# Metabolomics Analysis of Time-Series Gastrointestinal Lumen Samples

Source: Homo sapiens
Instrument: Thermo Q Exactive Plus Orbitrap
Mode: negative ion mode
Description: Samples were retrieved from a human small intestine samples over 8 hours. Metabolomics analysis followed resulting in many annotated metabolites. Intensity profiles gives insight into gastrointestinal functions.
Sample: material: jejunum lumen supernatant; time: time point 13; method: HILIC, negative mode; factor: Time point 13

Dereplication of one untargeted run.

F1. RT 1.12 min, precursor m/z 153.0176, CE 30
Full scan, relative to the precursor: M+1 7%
65.038|5[C5H5- loss of C2O4] 109.028|94[C6H5O2- loss of CO2] 135.007|29 153.018|100[C7H5O4- precursor]
C7H5O4-; most likely C7H6O4 as [M-H]-. No structure assigned. Confidence 0.90.
Ranked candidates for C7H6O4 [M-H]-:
  2,6-Dihydroxybenzoic acid, O=C(O)c1c(O)cccc1O 0.07
  3,4,5-trihydroxycyclohepta-2,4,6-trien-1-one, O=c1ccc(O)c(O)c(O)c1 0.07
  something else 0.86

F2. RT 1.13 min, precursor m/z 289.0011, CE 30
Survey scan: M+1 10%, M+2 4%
165.054|4[C9H9O3- loss of CO5S] 209.044|100[C10H9O5- loss of SO3] 209.081|6 289.001|49[C10H9O8S- precursor]
C10H9O8S-; most likely C10H10O8S as [M-H]-. No structure assigned. Confidence 0.99.

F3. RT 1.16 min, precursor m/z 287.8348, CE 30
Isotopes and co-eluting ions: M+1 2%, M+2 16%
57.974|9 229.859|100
No confident match or formula.

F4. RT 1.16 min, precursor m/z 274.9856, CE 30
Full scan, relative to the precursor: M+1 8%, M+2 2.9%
151.038|8[C8H7O3- loss of CO5S] 195.028|100[C9H7O5- loss of SO3] 274.985|16[C9H7O8S- precursor]
C9H7O8S-; most likely C9H8O8S as [M-H]-. No structure assigned. Confidence 1.00.
Ranked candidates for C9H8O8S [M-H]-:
  3-[4-hydroxy-3-(sulfooxy)phenyl]-2-oxopropanoic acid, O=C(O)C(=O)Cc1ccc(O)c(OS(=O)(=O)O)c1 0.13
  3-(4,5-dihydroxy-2-sulfooxyphenyl)prop-2-enoic acid, O=C(O)C=Cc1cc(O)c(O)cc1OS(=O)(=O)O 0.03
  something else 0.84

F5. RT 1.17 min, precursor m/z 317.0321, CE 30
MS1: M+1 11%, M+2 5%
149.059|44[C9H9O2- loss of C3H4O6S] 193.085|61[C11H13O3- loss of CO5S] 237.075|99[C12H13O5- loss of SO3] 317.032|100[C12H13O8S- precursor]
C12H13O8S-; most likely C12H14O8S as [M-H]-. No structure assigned. Confidence 0.99.

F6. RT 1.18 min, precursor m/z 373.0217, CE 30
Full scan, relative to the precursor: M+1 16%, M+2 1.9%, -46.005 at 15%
131.034|6[C5H7O4-] 161.023|35[C9H5O3-] 179.033|19[C9H7O4- loss of C5H6O6S] 293.065|100[C14H13O7- loss of SO3] 373.020|26[C14H13O10S- precursor]
Composition C14H13O10S-; not identified further. Confidence 0.99.

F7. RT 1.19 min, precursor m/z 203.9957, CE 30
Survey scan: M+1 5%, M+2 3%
79.956|16 80.964|9[HO3S- loss of C6H5NO2] 124.039|100[C6H6NO2- loss of SO3] 203.995|15[C6H6NO5S- precursor]
C6H6NO5S-; most likely C6H7NO5S as [M-H]-. No structure assigned. Confidence 1.00.
Ranked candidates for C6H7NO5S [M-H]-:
  (3-amino-5-hydroxyphenyl) hydrogen sulfate, Nc1cc(O)cc(OS(=O)(=O)O)c1 0.10
  something else 0.90

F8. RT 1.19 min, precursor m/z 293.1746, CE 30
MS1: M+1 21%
135.044|11[C8H7O2- loss of C9H18O2] 161.023|33[C9H5O3- loss of C8H20O] 179.033|26[C9H7O4- loss of C8H18] 199.991|6 213.053|5 220.145|31 221.153|98[C14H21O2- loss of C3H4O2] 236.104|100 293.175|14[C17H25O4- precursor]
C17H25O4-; most likely C17H26O4 as [M-H]-. No structure assigned. Confidence 0.95.
Ranked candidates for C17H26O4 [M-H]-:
  CC(C)(C)C1=CC(O)(CCC(=O)O)C=C(C(C)(C)C)C1=O 0.36
  CCOC(=O)C1=CC(O)(C(C)(C)C)C(=O)C(C(C)(C)C)=C1 0.04
  (3,5-ditert-butyl-4-hydroxyphenyl) 3-hydroxypropanoate, CC(C)(C)c1cc(OC(=O)CCO)cc(C(C)(C)C)c1O 0.04
  something else 0.56
